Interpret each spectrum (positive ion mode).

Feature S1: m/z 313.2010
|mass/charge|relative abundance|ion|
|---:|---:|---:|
|125.0964|1.000|C8H13O+|
|97.1013|0.828|C7H13+|
|189.1126|0.572|C9H17O4+|
|81.0700|0.507|C6H9+|
|167.0857|0.471|C13H11+|
|107.0857|0.414|C8H11+|
|95.0856|0.397|C7H11+|
|277.2162|0.392||
|67.0546|0.339|C5H7+|
|121.1014|0.323|C9H13+|
Result: Ion formula probably C17H29O5+. Estimated probability 0.88. RT 4.4 min.

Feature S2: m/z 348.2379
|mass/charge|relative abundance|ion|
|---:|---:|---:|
|113.0598|1.000|C6H9O2+|
|189.1125|0.723|C9H17O4+|
|125.0964|0.474|C8H13O+|
|171.1017|0.366|C9H15O3+|
|97.1012|0.305|C7H13+|
|313.2010|0.121|C17H29O5+|
|143.1069|0.104|C8H15O2+|
|83.0856|0.084|C6H11+|
|190.1157|0.074||
|107.0856|0.071|C8H11+|
Result: C17H34NO6+; most likely C17H30O6 as [M+NH4]+. No structure assigned. Class: Fatty Acyls. Estimated probability 0.97. RT 4.4 min.

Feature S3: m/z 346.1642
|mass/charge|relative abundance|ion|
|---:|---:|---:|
|149.0598|1.000|C9H9O2+|
|105.0335|0.139|C7H5O+|
|81.0701|0.122|C6H9+|
|163.0754|0.105|C10H11O2+|
|95.0856|0.098|C7H11+|
|109.1014|0.097|C8H13+|
|150.0635|0.095||
|69.0702|0.095|C5H9+|
|93.0699|0.079|C7H9+|
|83.0857|0.073|C6H11+|
Result: C19H24NO5+; most likely C19H20O5 as [M+NH4]+. No structure assigned. Estimated probability 0.96. RT 5.1 min.
Candidates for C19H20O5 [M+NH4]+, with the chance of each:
3-(2-benzoyloxyethoxy)propyl benzoate, O=C(OCCCOCCOC(=O)c1ccccc1)c1ccccc1 0.07
2-(2-benzoyloxypropoxy)ethyl benzoate, CC(COCCOC(=O)c1ccccc1)OC(=O)c1ccccc1 0.06
something else 0.87

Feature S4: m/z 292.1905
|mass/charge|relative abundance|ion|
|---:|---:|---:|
|178.0865|1.000|C10H12NO2+|
|122.0967|0.844|C8H12N+|
|292.1907|0.814|C17H26NO3+ (precursor)|
|274.1802|0.643|C17H24NO2+|
|160.0757|0.612|C10H10NO+|
|256.1697|0.246|C17H22NO+|
|158.0965|0.198|C11H12N+|
|132.0811|0.184|C9H10N+|
|71.0858|0.174|C5H11+|
|246.1854|0.161|C16H24NO+|
Result: C17H26NO3+; most likely C17H25NO3 as [M+H]+. No structure assigned. Estimated probability 0.82. RT 5.1 min.

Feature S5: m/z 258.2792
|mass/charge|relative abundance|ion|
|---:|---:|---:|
|240.2686|1.000|C16H34N+|
|241.2719|0.189||
|258.2791|0.183|C16H36NO+ (precursor)|
|83.0856|0.136|C6H11+|
|69.0702|0.132|C5H9+|
|97.1012|0.097|C7H13+|
|55.0547|0.088|C4H7+|
|57.0703|0.072|C4H9+|
|71.0858|0.043|C5H11+|
Result: C16H36NO+; most likely C16H35NO as [M+H]+. No structure assigned. Estimated probability 0.97. RT 5.0 min.
Candidates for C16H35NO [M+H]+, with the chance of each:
1-aminohexadecan-2-ol, CCCCCCCCCCCCCCC(O)CN 0.22
CCCCCCCCCCCCC(O)CCCN (in silico) 0.03
something else 0.75

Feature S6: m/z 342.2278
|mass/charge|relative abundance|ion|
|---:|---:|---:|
|240.2322|1.000|C15H30NO+|
|95.0855|0.426|C7H11+|
|109.1013|0.318|C8H13+|
|123.0807|0.277|C8H11O+|
|89.0598|0.260||
|81.0701|0.257|C6H9+|
|107.0856|0.249|C8H11+|
|289.1797|0.225|C18H25O3+|
|291.1954|0.224||
|93.0699|0.220|C7H9+|
Result: The ion is C18H32NO5+. Estimated probability 0.99. RT 4.3 min.

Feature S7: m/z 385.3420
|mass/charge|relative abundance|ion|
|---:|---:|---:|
|84.0809|1.000|C5H10N+|
|385.3426|0.121|C22H45N2O3+ (precursor)|
|130.0866|0.108|C6H12NO2+|
|85.0843|0.064||
|322.3104|0.058|C21H40NO+|
Result: C22H45N2O3+; most likely C22H44N2O3 as [M+H]+. No structure assigned. Class: Carboxylic acids and derivatives. Estimated probability 0.97. RT 5.1 min.
Candidates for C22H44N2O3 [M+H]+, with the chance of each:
2-amino-6-(hexadecanoylamino)hexanoic acid, CCCCCCCCCCCCCCCC(=O)NCCCCC(N)C(=O)O 0.18
Lys-C16:0, CCCCCCCCCCCCCCCC(=O)NC(CCCCN)C(=O)O 0.12
something else 0.70

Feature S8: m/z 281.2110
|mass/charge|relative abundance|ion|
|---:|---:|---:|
|281.2111|1.000|C17H29O3+ (precursor)|
|263.2005|0.827|C17H27O2+|
|71.0858|0.551|C5H11+|
|151.1119|0.525|C10H15O+|
|81.0700|0.482|C6H9+|
|69.0702|0.438|C5H9+|
|83.0856|0.426|C6H11+|
|109.1013|0.356|C8H13+|
|95.0856|0.347|C7H11+|
|57.0703|0.314|C4H9+|
Result: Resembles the [M+H]+ spectrum of FA 18:3;O (m/z 295.2268); the precursor differs by -CH2. So [M+H]+ of C17H28O3. Likely change: one CH2 fewer (demethylated form or lower homolog). The formula is firmer than the structure. RT 4.9 min.

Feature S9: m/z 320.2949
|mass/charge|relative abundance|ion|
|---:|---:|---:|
|320.2949|1.000|C21H38NO+ (precursor)|
|80.0496|0.207|C5H6N+|
|69.0702|0.023|C5H9+|
|55.0547|0.017|C4H7+|
|83.0856|0.015|C6H11+|
|95.0856|0.012|C7H11+|
|81.0530|0.012||
|57.0703|0.008|C4H9+|
Result: C21H38NO+; most likely C21H38NO as [M]+. No structure assigned. Class: Pyridines and derivatives. Estimated probability 0.84. RT 4.3 min.
Candidates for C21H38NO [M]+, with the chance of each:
16-pyridin-1-ium-1-ylhexadecan-1-ol, OCCCCCCCCCCCCCCCC[n+]1ccccc1 0.16
something else 0.84

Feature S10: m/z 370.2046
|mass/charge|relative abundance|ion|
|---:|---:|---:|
|132.0117|1.000|C4H6NO2S+|
|310.1837|0.799|C17H28NO2S+|
|370.2048|0.710|C19H32NO4S+ (precursor)|
|324.1991|0.572|C18H30NO2S+|
|116.0708|0.331|C5H10NO2+|
|95.0856|0.258|C7H11+|
|119.0858|0.246|C9H11+|
|81.0700|0.211|C6H9+|
|107.0857|0.195|C8H11+|
|311.1870|0.183||
Result: C19H32NO4S+; most likely C19H31NO4S as [M+H]+. No structure assigned. Class: Carboxylic acids and derivatives. Estimated probability 0.87. RT 4.2 min.

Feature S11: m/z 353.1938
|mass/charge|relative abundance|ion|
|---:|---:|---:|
|353.1937|1.000|C17H30NaO6+ (precursor)|
|167.1068|0.097|C10H15O2+|
|107.0856|0.081|C8H11+|
|93.0699|0.037|C7H9+|
|81.0701|0.025|C6H9+|
|95.0855|0.024|C7H11+|
|121.1014|0.023|C9H13+|
|125.0964|0.020|C8H13O+|
|149.0963|0.019|C10H13O+|
|133.1014|0.018|C10H13+|
Result: The ion is C17H30NaO6+. This ion alone may not settle the call. Estimated probability 0.97. RT 4.4 min.

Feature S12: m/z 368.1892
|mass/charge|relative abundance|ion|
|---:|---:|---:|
|132.0117|1.000|C4H6NO2S+|
|368.1895|0.536|C19H30NO4S+ (precursor)|
|308.1678|0.477|C17H26NO2S+|
|322.1836|0.412|C18H28NO2S+|
|107.0856|0.372|C8H11+|
|93.0699|0.350|C7H9+|
|116.0708|0.311|C5H10NO2+|
|81.0700|0.279|C6H9+|
|95.0855|0.275|C7H11+|
|119.0858|0.244|C9H11+|
Result: C19H30NO4S+; most likely C19H29NO4S as [M+H]+. No structure assigned. Estimated probability 0.87. RT 4.0 min.

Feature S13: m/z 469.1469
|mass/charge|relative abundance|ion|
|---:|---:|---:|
|197.1541|1.000|C12H21O2+|
|81.0700|0.831|C6H9+|
|469.1472|0.716|C23H26NaO9+ (precursor)|
|95.0856|0.627|C7H11+|
|113.0598|0.576|C6H9O2+|
|107.0856|0.482|C8H11+|
|133.1016|0.457|C10H13+|
|99.0805|0.390|C6H11O+|
|93.0699|0.383|C7H9+|
|119.0858|0.375|C9H11+|
Result: C23H26NaO9+; most likely C23H26O9 as [M+Na]+. No structure assigned. This ion alone may not settle the call. Estimated probability 0.93. RT 4.3 min.

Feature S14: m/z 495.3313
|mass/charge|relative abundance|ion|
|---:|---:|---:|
|81.0700|1.000|C6H9+|
|99.0805|0.526|C6H11O+|
|95.0856|0.449|C7H11+|
|85.0649|0.410|C5H9O+|
|125.0964|0.347|C8H13O+|
|133.1016|0.322|C10H13+|
|107.0858|0.305|C8H11+|
|93.0699|0.281|C7H9+|
|69.0702|0.280|C5H9+|
|109.1014|0.278|C8H13+|
Result: The ion is C28H47O7+. Estimated probability 0.99. RT 4.0 min.
Candidates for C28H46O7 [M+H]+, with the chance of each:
Pladienolide A, CCC(O)C(C)C1OC1CC(C)C=CC=C(C)C1OC(=O)CC(O)CCC(C)(O)C(O)C=CC1C 0.10
CCC(O)C(C)C1OC1CC(C)C=CC=CC1OC(=O)C(C)C(O)CCC(C)(O)C(O)C=CC1C 0.07
CCC(O)C(C)C1OC1CC(C)(O)C=CC=C(C)C1OC(=O)CC(O)CCC(C)(O)CC=CC1C 0.04
CCC(O)C(C)C1OC1CC(C)C=CC=C(C)C1OC(=O)CC(O)CCC(C)(O)CCC(=O)C1C 0.03
something else 0.76

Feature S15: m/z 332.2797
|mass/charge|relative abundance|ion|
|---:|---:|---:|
|279.2318|1.000|C18H31O2+|
|81.0700|0.737|C6H9+|
|109.1013|0.735|C8H13+|
|149.0599|0.710||
|95.0855|0.572|C7H11+|
|57.0703|0.543|C4H9+|
|127.1120|0.494|C8H15O+|
|173.1174|0.447|C9H17O3+|
|67.0545|0.436|C5H7+|
|155.1068|0.410|C9H15O2+|
Result: C18H38NO4+; most likely C18H34O4 as [M+NH4]+. No structure assigned. Estimated probability 0.95. RT 4.5 min.

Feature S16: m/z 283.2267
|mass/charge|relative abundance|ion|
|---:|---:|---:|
|71.0858|1.000|C5H11+|
|265.2164|0.625|C17H29O2+|
|99.0805|0.623|C6H11O+|
|95.0856|0.491|C7H11+|
|267.1956|0.411||
|81.0700|0.395|C6H9+|
|133.1016|0.379|C10H13+|
|149.1327|0.319|C11H17+|
|109.1015|0.301|C8H13+|
|67.0546|0.297|C5H7+|
Result: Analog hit: FA 18:2;O | [M+H]+ | delta -14.0157 | -CH2. Ion C17H31O3+, neutral C17H30O3. Probably one CH2 fewer (demethylated form or lower homolog); the site is not known. The scaffold is a hypothesis. RT 4.6 min.

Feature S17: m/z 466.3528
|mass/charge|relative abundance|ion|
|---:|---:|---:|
|395.2947|1.000|C27H39O2+|
|466.3529|0.582|C27H48NO5+ (precursor)|
|145.1015|0.473|C11H13+|
|413.3053|0.450|C27H41O3+|
|95.0856|0.410|C7H11+|
|396.2978|0.395||
|81.0700|0.387|C6H9+|
|377.2836|0.340|C27H37O+|
|109.1013|0.320|C8H13+|
|313.2155|0.317||
Result: C27H48NO5+; most likely C27H44O5 as [M+NH4]+. No structure assigned. Estimated probability 0.91. RT 4.7 min.
Candidates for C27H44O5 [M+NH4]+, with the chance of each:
3alpha,12alpha-Dihydroxy-7-oxo-5beta-cholestan-26-oic acid, CC(CCCC(C)C1CCC2C3C(=O)CC4CC(O)CCC4(C)C3CC(O)C12C)C(=O)O 0.15
CC1(C)CCC(C(C)(O)C2CCC3(O)C4=CCC5CC(O)C(O)CC5(C)C4CCC23C)O1 0.04
something else 0.81

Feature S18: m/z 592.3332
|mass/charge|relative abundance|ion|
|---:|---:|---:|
|227.1278|1.000|C12H19O4+|
|213.1125|0.672|C11H17O4+|
|180.1021|0.476|C10H14NO2+|
|125.0964|0.353|C8H13O+|
|83.0856|0.333|C6H11+|
|189.1125|0.281|C9H17O4+|
|97.1013|0.240|C7H13+|
|175.0968|0.231|C8H15O4+|
|157.0860|0.200|C8H13O3+|
|387.2014|0.194|C19H31O8+|
Result: The ion is C28H50NO12+. Estimated probability 0.98. RT 4.5 min.

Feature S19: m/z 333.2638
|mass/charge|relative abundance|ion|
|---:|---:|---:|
|279.2319|1.000|C18H31O2+|
|81.0700|0.923|C6H9+|
|95.0856|0.839|C7H11+|
|109.1014|0.558|C8H13+|
|67.0546|0.491|C5H7+|
|57.0704|0.478|C4H9+|
|121.1014|0.472|C9H13+|
|80.0497|0.352||
|71.0858|0.327|C5H11+|
|107.0856|0.319|C8H11+|
Result: C18H37O5+; most likely C18H36O5 as [M+H]+. No structure assigned. Class: Fatty Acyls. Estimated probability 0.94. RT 4.4 min.
Candidates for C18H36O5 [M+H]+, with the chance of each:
CCCCCC(O)C(O)CC(O)CCCCCCCCC(=O)O (in silico) 0.05
9,10,13-trihydroxystearic acid, CCCCCC(O)CCC(O)C(O)CCCCCCCC(=O)O 0.04
9,12,13-trihydroxyoctadecanoic acid, CCCCCC(O)C(O)CCC(O)CCCCCCCC(=O)O (in silico) 0.03
something else 0.88

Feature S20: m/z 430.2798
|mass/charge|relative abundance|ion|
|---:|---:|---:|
|149.0599|1.000|C9H9O2+|
|107.0857|0.640|C8H11+|
|95.0856|0.637|C7H11+|
|81.0701|0.606|C6H9+|
|99.0441|0.544|C5H7O2+|
|123.0807|0.524|C8H11O+|
|125.0964|0.520|C8H13O+|
|89.0597|0.512|C4H9O2+|
|121.1014|0.505|C9H13+|
|93.0700|0.493|C7H9+|
Result: The ion is C22H40NO7+. Estimated probability 0.94. RT 4.1 min.

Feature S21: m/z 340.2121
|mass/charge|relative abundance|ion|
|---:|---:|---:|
|287.1643|1.000|C18H23O3+|
|221.1173|0.991|C13H17O3+|
|305.1748|0.796|C18H25O4+|
|57.0704|0.737|C4H9+|
|85.0649|0.605|C5H9O+|
|323.1854|0.584|C18H27O5+|
|259.1691|0.571|C17H23O2+|
|153.0913|0.277|C9H13O2+|
|107.0856|0.251|C8H11+|
|93.0700|0.227|C7H9+|
Result: C18H30NO5+; most likely C18H26O5 as [M+NH4]+. No structure assigned. Estimated probability 0.98. RT 4.8 min.

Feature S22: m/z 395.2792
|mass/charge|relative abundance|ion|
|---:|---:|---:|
|125.0963|1.000|C8H13O+|
|127.1120|0.730|C8H15O+|
|107.0856|0.573|C8H11+|
|81.0700|0.494|C6H9+|
|109.1013|0.475|C8H13+|
|123.0807|0.454|C8H11O+|
|121.1013|0.448|C9H13+|
|95.0855|0.444|C7H11+|
|93.0699|0.403|C7H9+|
|99.0440|0.352|C5H7O2+|
Result: The ion is C23H39O5+. Estimated probability 0.98. RT 4.1 min.

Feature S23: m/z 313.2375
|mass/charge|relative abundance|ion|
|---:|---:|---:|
|95.0856|1.000|C7H11+|
|81.0700|0.971|C6H9+|
|93.0699|0.708|C7H9+|
|279.2318|0.667||
|277.2164|0.647|C18H29O2+|
|167.0856|0.613||
|121.1014|0.600|C9H13+|
|109.1013|0.530|C8H13+|
|149.0599|0.500||
|67.0546|0.470|C5H7+|
Result: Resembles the [M+H-H2O]+ spectrum of 8-hydroxy-8-(3-octyloxiran-2-yl)octanoic acid (CCCCCCCCC1OC1C(O)CCCCCCC(=O)O, m/z 297.2424); the precursor differs by +O. Ion formula C18H33O4+. The link is tentative. RT 4.5 min.

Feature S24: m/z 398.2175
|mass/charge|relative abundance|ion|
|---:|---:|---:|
|149.0600|1.000|C9H9O2+|
|215.1280|0.715|C11H19O4+|
|105.0337|0.650|C7H5O+|
|150.0633|0.114||
|216.1311|0.074||
|259.1540|0.064|C13H23O5+|
|107.0856|0.048|C8H11+|
|106.0370|0.048||
|125.0963|0.043|C8H13O+|
|109.1014|0.042|C8H13+|
Result: C20H32NO7+; most likely C20H28O7 as [M+NH4]+. No structure assigned. Class: Benzene and substituted derivatives. Estimated probability 0.97. RT 4.6 min.
Candidates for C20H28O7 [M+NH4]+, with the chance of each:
O=C(O)CCCCCCCC(=O)OCCOCCOC(=O)c1ccccc1 (in silico) 0.20
something else 0.80

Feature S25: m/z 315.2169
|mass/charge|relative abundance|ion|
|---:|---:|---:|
|279.1956|1.000|C17H27O3+|
|149.0600|0.999|C9H9O2+|
|95.0856|0.940|C7H11+|
|93.0700|0.729|C7H9+|
|153.0912|0.724|C9H13O2+|
|81.0700|0.690|C6H9+|
|111.0806|0.676|C7H11O+|
|109.1013|0.513|C8H13+|
|125.0964|0.510|C8H13O+|
|163.0753|0.423|C10H11O2+|
Result: The ion is C17H31O5+. Estimated probability 0.98. RT 4.3 min.

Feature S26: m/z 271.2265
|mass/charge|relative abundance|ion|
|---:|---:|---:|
|59.0496|1.000|C3H7O+|
|69.0702|0.660|C5H9+|
|97.1013|0.639|C7H13+|
|95.0856|0.524|C7H11+|
|83.0857|0.524|C6H11+|
|81.0701|0.488|C6H9+|
|217.1953|0.444|C16H25+|
|93.0699|0.363|C7H9+|
|147.1171|0.308|C11H15+|
|109.1014|0.303|C8H13+|
Result: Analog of FA 18:2;O; mass difference -26.0157, -C2H2. So [M+H]+ of C16H30O3. The formula is firmer than the structure. RT 4.1 min.

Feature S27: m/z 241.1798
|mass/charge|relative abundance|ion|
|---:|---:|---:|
|125.0964|1.000|C8H13O+|
|107.0857|0.761|C8H11+|
|71.0858|0.569|C5H11+|
|99.0805|0.379|C6H11O+|
|143.1070|0.180||
|95.0856|0.168|C7H11+|
|121.1013|0.152|C9H13+|
|81.0700|0.150|C6H9+|
|99.0441|0.112||
|223.1694|0.100|C14H23O2+|
Result: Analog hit: FA 18:3;O | [M+H]+ | delta -54.0470 | -C4H6. That gives C14H24O3 ([M+H]+). The formula is firmer than the structure. RT 4.2 min.

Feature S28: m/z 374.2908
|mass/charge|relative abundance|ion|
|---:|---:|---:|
|155.1069|1.000|C9H15O2+|
|81.0700|0.812|C6H9+|
|95.0856|0.803|C7H11+|
|107.0856|0.737|C8H11+|
|109.1013|0.690|C8H13+|
|171.1017|0.634|C9H15O3+|
|125.0963|0.633|C8H13O+|
|141.0915|0.576|C8H13O2+|
|93.0699|0.559|C7H9+|
|153.0912|0.557|C9H13O2+|
Result: C20H40NO5+; most likely C20H36O5 as [M+NH4]+. No structure assigned. Estimated probability 0.91. RT 4.1 min.

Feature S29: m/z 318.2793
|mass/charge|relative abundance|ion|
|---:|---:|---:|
|318.2793|1.000|C21H36NO+ (precursor)|
|80.0497|0.240|C5H6N+|
|95.0856|0.026|C7H11+|
|83.0857|0.018|C6H11+|
|69.0702|0.018|C5H9+|
|109.1013|0.016|C8H13+|
|81.0700|0.015|C6H9+|
|55.0547|0.012|C4H7+|
|81.0530|0.010||
|125.0963|0.010|C8H13O+|
Result: The ion is C21H36NO+. Estimated probability 1.00. RT 4.4 min.

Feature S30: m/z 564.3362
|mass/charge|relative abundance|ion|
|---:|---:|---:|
|180.1021|1.000|C10H14NO2+|
|227.1279|0.527|C12H19O4+|
|125.0964|0.524|C8H13O+|
|245.1383|0.375|C12H21O5+|
|189.1125|0.310|C9H17O4+|
|97.1013|0.308|C7H13+|
|83.0857|0.299|C6H11+|
|213.1122|0.243|C11H17O4+|
|107.0857|0.176|C8H11+|
|55.0547|0.176|C4H7+|
Result: The ion is C27H50NO11+. Estimated probability 0.99. RT 4.4 min.

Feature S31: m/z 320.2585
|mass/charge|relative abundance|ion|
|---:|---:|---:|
|320.2585|1.000|C20H34NO2+ (precursor)|
|80.0496|0.230|C5H6N+|
|187.0969|0.054||
|123.0806|0.043|C8H11O+|
|81.0700|0.036|C6H9+|
|169.0862|0.027||
|69.0702|0.027|C5H9+|
|141.0914|0.025|C8H13O2+|
|95.0856|0.025|C7H11+|
|151.0755|0.023|C9H11O2+|
Result: The ion is C20H34NO2+. Estimated probability 1.00. RT 4.1 min.
Candidates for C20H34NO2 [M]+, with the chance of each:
15-pyridin-1-ium-1-ylpentadecanoic acid, O=C(O)CCCCCCCCCCCCCC[n+]1ccccc1 0.26
something else 0.74

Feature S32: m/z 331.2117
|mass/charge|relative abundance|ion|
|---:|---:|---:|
|125.0964|1.000|C8H13O+|
|189.1125|0.866|C9H17O4+|
|97.1012|0.623|C7H13+|
|171.1017|0.453|C9H15O3+|
|107.0856|0.224|C8H11+|
|149.0599|0.204|C9H9O2+|
|83.0857|0.197|C6H11+|
|153.0912|0.186|C9H13O2+|
|81.0700|0.174|C6H9+|
|55.0547|0.157|C4H7+|
Result: C17H31O6+; most likely C17H30O6 as [M+H]+. No structure assigned. Estimated probability 0.95. RT 4.4 min.
Candidates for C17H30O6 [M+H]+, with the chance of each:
O=C(O)CCCCCCCOC(=O)CCCCCCCC(=O)O (in silico) 0.10
something else 0.90

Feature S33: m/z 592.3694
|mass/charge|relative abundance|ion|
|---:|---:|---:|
|125.0964|1.000|C8H13O+|
|97.1013|0.747|C7H13+|
|227.1279|0.699|C12H19O4+|
|189.1126|0.570|C9H17O4+|
|387.2379|0.332|C20H35O7+|
|171.1017|0.322|C9H15O3+|
|369.2277|0.230|C20H33O6+|
|107.0857|0.224|C8H11+|
|245.1383|0.216|C12H21O5+|
|83.0857|0.195|C6H11+|
Result: C29H54NO11+; most likely C29H50O11 as [M+NH4]+. No structure assigned. Estimated probability 0.98. RT 4.7 min.

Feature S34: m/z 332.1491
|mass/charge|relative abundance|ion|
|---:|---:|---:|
|149.0597|1.000|C9H9O2+ (*CCOC(=O)c1ccccc1)|
|105.0335|0.103|C7H5O+ benzoyl|
|150.0629|0.103||
Result: C18H18O5, seen as [M+NH4]+; assigned to Diethylene glycol dibenzoate, O=C(OCCOCCOC(=O)c1ccccc1)c1ccccc1. Class: Benzene and substituted derivatives. Estimated probability 0.97. RT 5.0 min.
Candidates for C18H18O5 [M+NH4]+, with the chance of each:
Diethylene glycol dibenzoate, O=C(OCCOCCOC(=O)c1ccccc1)c1ccccc1 0.97
something else 0.03

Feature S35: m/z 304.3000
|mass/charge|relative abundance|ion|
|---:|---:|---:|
|304.2998|1.000|C21H38N+ (precursor)|
|91.0542|0.498|C7H7+|
|212.2375|0.240|C14H30N+|
|58.0656|0.158|C3H8N+|
|90.9766|0.122||
|180.1021|0.092||
|92.0575|0.033||
|213.2412|0.031||
Result: [M]+ of C21H38N: Benzododecinium, CCCCCCCCCCCC[N+](C)(C)Cc1ccccc1, or an isomer much like it. Class: Benzene and substituted derivatives. Estimated probability 0.92. RT 5.2 min.
Candidates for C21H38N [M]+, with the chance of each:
Benzododecinium, CCCCCCCCCCCC[N+](C)(C)Cc1ccccc1 0.92
something else 0.08

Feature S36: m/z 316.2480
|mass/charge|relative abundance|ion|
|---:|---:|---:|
|281.2111|1.000|C17H29O3+|
|263.2005|0.318|C17H27O2+|
|95.0856|0.238|C7H11+|
|282.2142|0.183||
|83.0856|0.176|C6H11+|
|81.0700|0.175|C6H9+|
|97.1012|0.160|C7H13+|
|169.0496|0.154||
|109.1013|0.147|C8H13+|
|71.0858|0.146|C5H11+|
Result: The ion is C17H34NO4+. Estimated probability 1.00. RT 4.9 min.

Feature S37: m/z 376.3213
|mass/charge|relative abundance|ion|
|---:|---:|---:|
|376.3211|1.000|C24H42NO2+ (precursor)|
|149.0599|0.686|C9H9O2+|
|359.2945|0.603|C24H39O2+|
|149.1326|0.554|C11H17+|
|135.1171|0.517|C10H15+|
|95.0856|0.467|C7H11+|
|193.0501|0.459||
|81.0700|0.433|C6H9+|
|109.1013|0.400|C8H13+|
|163.1481|0.356|C12H19+|
Result: Ion formula probably C24H42NO2+. Estimated probability 0.75. RT 4.3 min.

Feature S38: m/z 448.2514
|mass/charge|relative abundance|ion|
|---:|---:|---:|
|132.0117|1.000|C4H6NO2S+|
|95.0855|0.262|C7H11+|
|448.2510|0.261|C25H38NO4S+ (precursor)|
|116.0708|0.231|C5H10NO2+|
|91.0542|0.205|C7H7+|
|67.0545|0.202|C5H7+|
|79.0544|0.190|C6H7+|
|119.0857|0.188|C9H11+|
|93.0699|0.175|C7H9+|
|81.0700|0.167|C6H9+|
Result: C25H38NO4S+ fits the precursor and fragments; [M+H]+ of C25H37NO4S. Structure not assigned. RT 4.9 min.

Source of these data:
Organism or sample type: Homo sapiens
Instrument: Q Exactive
Study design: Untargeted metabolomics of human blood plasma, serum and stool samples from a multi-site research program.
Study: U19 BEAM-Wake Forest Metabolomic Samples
